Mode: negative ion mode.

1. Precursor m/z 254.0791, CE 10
	210.089 1000 C9H12N3O3-
	254.079 920 precursor
ID: Likely formula C10H13N3O5 ([M-H]-, ion C10H12N3O5-).

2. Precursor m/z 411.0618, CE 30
	79.957 1000
	168.043 747 C8H8O4-•
	411.061 508 precursor
	169.051 419 C8H9O4-
	331.104 417 C14H19O9-
	167.035 255 C8H7O4-
	153.019 111 C7H5O4-
	113.024 82 C5H5O3-
	161.046 74 C6H9O5-
	71.014 41 C3H3O2-
	85.029 37
	101.024 36
	155.035 33
	209.046 32
ID: Ion formula C14H19O12S-; adduct and structure open. Class: Organooxygen compounds.

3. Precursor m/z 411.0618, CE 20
	411.061 1000 precursor
	79.957 121
	331.104 111 C14H19O9-
	169.051 31 C8H9O4-
	161.046 12 C6H9O5-
	168.043 11
	167.035 11 C8H7O4-
	249.008 9 C8H9O7S-
	113.024 6 C5H5O3-
ID: Ion formula C14H19O12S-; adduct and structure open. Class: Organooxygen compounds.

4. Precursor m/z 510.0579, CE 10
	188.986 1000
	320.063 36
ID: No confident match or formula.

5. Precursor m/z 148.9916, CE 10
	105.002 1000 C3H5O2S-
	148.991 743 precursor
	103.040 260
	79.957 82
	106.028 42
ID: Likely formula C4H6O4S ([M-H]-, ion C4H5O4S-).
Structure candidates for C4H6O4S [M-H]-, most likely first: Thiodiglycolic acid, O=C(O)CSCC(=O)O, p=0.46; Thiomalic acid, O=C(O)CC(S)C(=O)O, p=0.14; something else, p=0.40

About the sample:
Study organism: Homo sapiens
Study: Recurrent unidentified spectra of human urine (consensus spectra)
